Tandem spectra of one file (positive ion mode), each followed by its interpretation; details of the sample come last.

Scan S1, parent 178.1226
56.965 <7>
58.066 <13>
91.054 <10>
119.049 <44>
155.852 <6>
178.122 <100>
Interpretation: Likely formula C11H15NO ([M+H]+, ion C11H16NO+). Retention time: 1.8 min.
Peak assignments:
58.066: C3H8N+ (loss of C8H8O)
91.054: C7H7+ (loss of C4H9NO)
119.049: C8H7O+ (loss of C3H9N)
178.122: precursor

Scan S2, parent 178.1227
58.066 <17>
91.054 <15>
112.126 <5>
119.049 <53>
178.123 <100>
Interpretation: Composition C11H16NO+; not identified further. Likely class: Benzene and substituted derivatives. Retention time: 2.1 min.
Candidates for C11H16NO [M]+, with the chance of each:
(3-formylphenyl)methyl-trimethylazanium, C[N+](C)(C)Cc1cccc(C=O)c1, p=0.34
(2-formylphenyl)methyl-trimethylazanium, C[N+](C)(C)Cc1ccccc1C=O, p=0.27
trimethyl(phenacyl)azanium, C[N+](C)(C)CC(=O)c1ccccc1, p=0.16
(4-formylphenyl)methyl-trimethylazanium, C[N+](C)(C)Cc1ccc(C=O)cc1, p=0.04
other, p=0.19
Peak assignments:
58.066: C3H8N+ (loss of C8H8O)
91.054: C7H7+ (loss of C4H9NO)
119.049: C8H7O+ (loss of C3H9N)
178.123: precursor

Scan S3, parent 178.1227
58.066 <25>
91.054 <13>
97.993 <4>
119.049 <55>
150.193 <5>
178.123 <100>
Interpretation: Composition C11H16NO+; not identified further. Likely class: Benzene and substituted derivatives. Retention time: 2.5 min.
Candidates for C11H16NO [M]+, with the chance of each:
(3-formylphenyl)methyl-trimethylazanium, C[N+](C)(C)Cc1cccc(C=O)c1, p=0.34
(2-formylphenyl)methyl-trimethylazanium, C[N+](C)(C)Cc1ccccc1C=O, p=0.27
trimethyl(phenacyl)azanium, C[N+](C)(C)CC(=O)c1ccccc1, p=0.16
(4-formylphenyl)methyl-trimethylazanium, C[N+](C)(C)Cc1ccc(C=O)cc1, p=0.04
other, p=0.19
Peak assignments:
58.066: C3H8N+ (loss of C8H8O)
91.054: C7H7+ (loss of C4H9NO)
119.049: C8H7O+ (loss of C3H9N)
178.123: precursor

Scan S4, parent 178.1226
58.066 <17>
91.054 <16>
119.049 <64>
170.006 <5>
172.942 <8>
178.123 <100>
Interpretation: Composition C11H16NO+; not identified further. Retention time: 2.9 min.
Candidates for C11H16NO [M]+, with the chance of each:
(3-formylphenyl)methyl-trimethylazanium, C[N+](C)(C)Cc1cccc(C=O)c1, p=0.34
(2-formylphenyl)methyl-trimethylazanium, C[N+](C)(C)Cc1ccccc1C=O, p=0.27
trimethyl(phenacyl)azanium, C[N+](C)(C)CC(=O)c1ccccc1, p=0.16
(4-formylphenyl)methyl-trimethylazanium, C[N+](C)(C)Cc1ccc(C=O)cc1, p=0.04
other, p=0.19
Peak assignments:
58.066: C3H8N+ (loss of C8H8O)
91.054: C7H7+ (loss of C4H9NO)
119.049: C8H7O+ (loss of C3H9N)
178.123: precursor

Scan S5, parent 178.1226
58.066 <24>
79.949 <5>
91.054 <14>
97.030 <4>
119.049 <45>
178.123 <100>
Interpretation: Composition C11H16NO+; not identified further. Likely class: Benzene and substituted derivatives. Retention time: 3.4 min.
Candidates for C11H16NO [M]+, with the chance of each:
(3-formylphenyl)methyl-trimethylazanium, C[N+](C)(C)Cc1cccc(C=O)c1, p=0.34
(2-formylphenyl)methyl-trimethylazanium, C[N+](C)(C)Cc1ccccc1C=O, p=0.27
trimethyl(phenacyl)azanium, C[N+](C)(C)CC(=O)c1ccccc1, p=0.16
(4-formylphenyl)methyl-trimethylazanium, C[N+](C)(C)Cc1ccc(C=O)cc1, p=0.04
other, p=0.19
Peak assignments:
58.066: C3H8N+ (loss of C8H8O)
91.054: C7H7+ (loss of C4H9NO)
119.049: C8H7O+ (loss of C3H9N)
178.123: precursor

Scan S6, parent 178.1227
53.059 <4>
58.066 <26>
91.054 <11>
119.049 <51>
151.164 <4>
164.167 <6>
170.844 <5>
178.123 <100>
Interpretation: Composition C11H16NO+; not identified further. Retention time: 3.8 min.
Candidates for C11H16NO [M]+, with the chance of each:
(3-formylphenyl)methyl-trimethylazanium, C[N+](C)(C)Cc1cccc(C=O)c1, p=0.34
(2-formylphenyl)methyl-trimethylazanium, C[N+](C)(C)Cc1ccccc1C=O, p=0.27
trimethyl(phenacyl)azanium, C[N+](C)(C)CC(=O)c1ccccc1, p=0.16
(4-formylphenyl)methyl-trimethylazanium, C[N+](C)(C)Cc1ccc(C=O)cc1, p=0.04
other, p=0.19
Peak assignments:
58.066: C3H8N+ (loss of C8H8O)
91.054: C7H7+ (loss of C4H9NO)
119.049: C8H7O+ (loss of C3H9N)
178.123: precursor

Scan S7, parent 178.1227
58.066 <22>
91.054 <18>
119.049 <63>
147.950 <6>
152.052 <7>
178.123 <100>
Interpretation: Composition C11H16NO+; not identified further. Retention time: 4.1 min.
Candidates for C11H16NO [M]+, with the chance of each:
(3-formylphenyl)methyl-trimethylazanium, C[N+](C)(C)Cc1cccc(C=O)c1, p=0.34
(2-formylphenyl)methyl-trimethylazanium, C[N+](C)(C)Cc1ccccc1C=O, p=0.27
trimethyl(phenacyl)azanium, C[N+](C)(C)CC(=O)c1ccccc1, p=0.16
(4-formylphenyl)methyl-trimethylazanium, C[N+](C)(C)Cc1ccc(C=O)cc1, p=0.04
other, p=0.19
Peak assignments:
58.066: C3H8N+ (loss of C8H8O)
91.054: C7H7+ (loss of C4H9NO)
119.049: C8H7O+ (loss of C3H9N)
178.123: precursor

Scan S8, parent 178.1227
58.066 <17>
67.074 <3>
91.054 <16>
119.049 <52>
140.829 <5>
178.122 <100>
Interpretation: Composition C11H16NO+; not identified further. Likely class: Benzene and substituted derivatives. Retention time: 4.5 min.
Candidates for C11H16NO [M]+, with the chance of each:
(3-formylphenyl)methyl-trimethylazanium, C[N+](C)(C)Cc1cccc(C=O)c1, p=0.34
(2-formylphenyl)methyl-trimethylazanium, C[N+](C)(C)Cc1ccccc1C=O, p=0.27
trimethyl(phenacyl)azanium, C[N+](C)(C)CC(=O)c1ccccc1, p=0.16
(4-formylphenyl)methyl-trimethylazanium, C[N+](C)(C)Cc1ccc(C=O)cc1, p=0.04
other, p=0.19
Peak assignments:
58.066: C3H8N+ (loss of C8H8O)
91.054: C7H7+ (loss of C4H9NO)
119.049: C8H7O+ (loss of C3H9N)
178.122: precursor

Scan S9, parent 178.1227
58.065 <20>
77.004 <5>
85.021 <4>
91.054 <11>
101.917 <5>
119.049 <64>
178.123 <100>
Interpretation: Composition C11H16NO+; not identified further. Retention time: 4.9 min.
Candidates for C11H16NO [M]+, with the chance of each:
(3-formylphenyl)methyl-trimethylazanium, C[N+](C)(C)Cc1cccc(C=O)c1, p=0.34
(2-formylphenyl)methyl-trimethylazanium, C[N+](C)(C)Cc1ccccc1C=O, p=0.27
trimethyl(phenacyl)azanium, C[N+](C)(C)CC(=O)c1ccccc1, p=0.16
(4-formylphenyl)methyl-trimethylazanium, C[N+](C)(C)Cc1ccc(C=O)cc1, p=0.04
other, p=0.19
Peak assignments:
58.065: C3H8N+ (loss of C8H8O)
91.054: C7H7+ (loss of C4H9NO)
119.049: C8H7O+ (loss of C3H9N)
178.123: precursor

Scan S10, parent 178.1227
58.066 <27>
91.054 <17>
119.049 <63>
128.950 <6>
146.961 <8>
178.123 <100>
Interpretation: Composition C11H16NO+; not identified further. Retention time: 5.3 min.
Candidates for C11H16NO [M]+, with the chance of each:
(3-formylphenyl)methyl-trimethylazanium, C[N+](C)(C)Cc1cccc(C=O)c1, p=0.34
(2-formylphenyl)methyl-trimethylazanium, C[N+](C)(C)Cc1ccccc1C=O, p=0.27
trimethyl(phenacyl)azanium, C[N+](C)(C)CC(=O)c1ccccc1, p=0.16
(4-formylphenyl)methyl-trimethylazanium, C[N+](C)(C)Cc1ccc(C=O)cc1, p=0.04
other, p=0.19
Peak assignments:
58.066: C3H8N+ (loss of C8H8O)
91.054: C7H7+ (loss of C4H9NO)
119.049: C8H7O+ (loss of C3H9N)
178.123: precursor

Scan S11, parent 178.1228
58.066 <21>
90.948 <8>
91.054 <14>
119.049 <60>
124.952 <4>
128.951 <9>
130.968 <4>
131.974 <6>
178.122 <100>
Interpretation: Composition C11H16NO+; not identified further. Retention time: 5.7 min.
Candidates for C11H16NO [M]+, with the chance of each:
(3-formylphenyl)methyl-trimethylazanium, C[N+](C)(C)Cc1cccc(C=O)c1, p=0.34
(2-formylphenyl)methyl-trimethylazanium, C[N+](C)(C)Cc1ccccc1C=O, p=0.27
trimethyl(phenacyl)azanium, C[N+](C)(C)CC(=O)c1ccccc1, p=0.16
(4-formylphenyl)methyl-trimethylazanium, C[N+](C)(C)Cc1ccc(C=O)cc1, p=0.04
other, p=0.19
Peak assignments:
58.066: C3H8N+ (loss of C8H8O)
91.054: C7H7+ (loss of C4H9NO)
119.049: C8H7O+ (loss of C3H9N)
178.122: precursor

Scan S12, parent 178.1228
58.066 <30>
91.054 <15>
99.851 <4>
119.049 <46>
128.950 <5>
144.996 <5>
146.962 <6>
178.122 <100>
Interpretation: Composition C11H16NO+; not identified further. Retention time: 6.1 min.
Candidates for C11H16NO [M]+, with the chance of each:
(3-formylphenyl)methyl-trimethylazanium, C[N+](C)(C)Cc1cccc(C=O)c1, p=0.34
(2-formylphenyl)methyl-trimethylazanium, C[N+](C)(C)Cc1ccccc1C=O, p=0.27
trimethyl(phenacyl)azanium, C[N+](C)(C)CC(=O)c1ccccc1, p=0.16
(4-formylphenyl)methyl-trimethylazanium, C[N+](C)(C)Cc1ccc(C=O)cc1, p=0.04
other, p=0.19
Peak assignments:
58.066: C3H8N+ (loss of C8H8O)
91.054: C7H7+ (loss of C4H9NO)
119.049: C8H7O+ (loss of C3H9N)
178.122: precursor

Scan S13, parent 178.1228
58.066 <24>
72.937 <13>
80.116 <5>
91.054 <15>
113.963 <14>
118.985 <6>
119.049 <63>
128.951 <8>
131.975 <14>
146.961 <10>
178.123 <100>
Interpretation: Composition C11H16NO+; not identified further. Retention time: 7.5 min.
Candidates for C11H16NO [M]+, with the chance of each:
trimethyl(phenacyl)azanium, C[N+](C)(C)CC(=O)c1ccccc1, p=0.30
other, p=0.70
Peak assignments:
58.066: C3H8N+ (loss of C8H8O)
91.054: C7H7+ (loss of C4H9NO)
119.049: C8H7O+ (loss of C3H9N)
178.123: precursor

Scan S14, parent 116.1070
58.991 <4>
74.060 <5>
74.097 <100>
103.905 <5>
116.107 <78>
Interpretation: Composition C6H14NO+; not identified further. Likely class: Carboxylic acids and derivatives. Retention time: 11.0 min.
Peak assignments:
74.060: C3H8NO+ (loss of C3H6)
74.097: C4H12N+ (loss of C2H2O)
116.107: precursor

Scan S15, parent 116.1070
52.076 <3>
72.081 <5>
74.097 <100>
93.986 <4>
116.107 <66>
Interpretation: Composition C6H14NO+; not identified further. Likely class: Carboxylic acids and derivatives. Retention time: 11.6 min.
Peak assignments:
72.081: C4H10N+ (loss of C2H4O)
74.097: C4H12N+ (loss of C2H2O)
116.107: precursor

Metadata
Acquired on: Q Exactive
Study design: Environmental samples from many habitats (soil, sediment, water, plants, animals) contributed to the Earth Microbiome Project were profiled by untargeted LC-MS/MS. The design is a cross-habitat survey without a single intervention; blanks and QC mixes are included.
Sample metadata: run type: pooled QC; method: C18 reversed-phase, positive mode, Q Exactive DDA
Dataset: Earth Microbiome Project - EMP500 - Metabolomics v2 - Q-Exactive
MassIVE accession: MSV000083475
